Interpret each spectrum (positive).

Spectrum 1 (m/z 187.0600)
111.0415 157
125.9574 125
127.0333 173
130.0653 96
141.0528 173 C7H9O3+ loss of CH2O2
155.0335 999 C7H7O4+ loss of CH4O
159.9622 90
175.0770 96
181.9504 109
187.0586 253 precursor
Ion formula C8H11O5+; adduct and structure open. Observed at 130 s.

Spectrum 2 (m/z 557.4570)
161.1304 23 C12H17+
175.1481 26 C13H19+
227.1996 25 C14H27O2+
279.2304 39 C18H31O2+
303.2320 25 C20H31O2+
521.4347 106 C36H57O2+ loss of 2 H2O
522.4364 25
539.4454 174 C36H59O3+ loss of H2O
540.4476 55
557.4577 999 precursor
Ion formula C36H61O4+; adduct and structure open. Likely class: Fatty Acyls. Observed at 267 s.

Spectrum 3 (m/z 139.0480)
80.9432 72
82.9420 23
95.0540 8
102.9739 8
121.0371 259 C4H6N2NaO+ loss of H2O
139.0488 999 precursor
Ion formula C4H8N2NaO2+; adduct and structure open. Observed at 15 s.

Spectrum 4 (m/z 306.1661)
86.0920 148
132.0993 373
147.0744 348 C5H11N2O3+ loss of C7H13NO3
157.0605 70 C6H9N2O3+ loss of C6H15NO3
175.0700 999 C6H11N2O4+ loss of C6H13NO2
176.0768 73
219.1334 495 C9H19N2O4+ loss of C3H5NO2
220.1409 68
288.1582 184
306.1683 316
Likely formula C12H23N3O6 ([M+H]+, ion C12H24N3O6+). Likely class: Polypeptides. Observed at 56 s.
Chance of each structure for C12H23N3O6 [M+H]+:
- Ser-Ser-Leu, CC(C)CC(NC(=O)C(CO)NC(=O)C(N)CO)C(=O)O 30%
- Ser-Ser-Ile, CCC(C)C(NC(=O)C(CO)NC(=O)C(N)CO)C(=O)O 11%
- none of these 59%

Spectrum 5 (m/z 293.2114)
107.0834 141 C8H11+ loss of C10H18O3
133.1023 104 C10H13+ loss of C8H16O3
149.0921 189
159.1178 134 C12H15+ loss of C6H14O3
163.1117 115 C11H15O+ loss of C7H14O2
215.1776 131 C16H23+ loss of C2H6O3
257.1919 120
275.2000 999 C18H27O2+ loss of H2O
276.1989 131
293.2077 533 precursor
Ion formula C18H29O3+; adduct and structure open. Observed at 229 s.

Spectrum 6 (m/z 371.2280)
89.0557 579
131.0655 73
133.0844 993 C6H13O3+
177.1107 508 C8H17O4+ loss of C8H18O5
221.1396 112 C10H21O5+ loss of C6H14O4
222.1389 57
283.1834 186
316.2816 53
327.2029 77 C14H31O8+ loss of C2H4O
371.2274 999
Ion formula C16H35O9+; adduct and structure open. Observed at 143 s.

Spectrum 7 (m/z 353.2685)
81.0638 148
149.1297 121
161.1331 132 C12H17+ loss of C9H20O4
163.1470 121 C12H19+ loss of C9H18O4
243.2134 263
244.2157 111
261.2205 999 C18H29O+ loss of C3H8O3
262.2202 295
351.2083 117
353.2679 360 precursor
Ion formula C21H37O4+; adduct and structure open. Likely class: Fatty Acyls. Observed at 253 s.

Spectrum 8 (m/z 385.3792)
324.2584 11
324.3271 999 C21H42NO+ loss of C2H7NO
325.3322 185
326.3253 26
326.3401 32
365.3073 21
383.2792 79
383.3134 36
383.4030 17
385.3795 486 precursor
Likely formula C23H48N2O2 ([M+H]+, ion C23H49N2O2+). Observed at 308 s.
Chance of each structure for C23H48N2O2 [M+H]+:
- N,N-dimethyl-3-(octadecanoylamino)propan-1-amine oxide, CCCCCCCCCCCCCCCCCC(=O)NCCC[N+](C)(C)[O-] 21%
- none of these 79%

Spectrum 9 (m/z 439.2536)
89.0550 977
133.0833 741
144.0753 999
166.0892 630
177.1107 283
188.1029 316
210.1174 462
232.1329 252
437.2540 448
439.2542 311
Not annotated. Observed at 171 s.

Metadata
Source: Homo sapiens
Mass spectrometer: maXis
Material: skin
Clinical group: healthy
Data set: DrugMetabolism
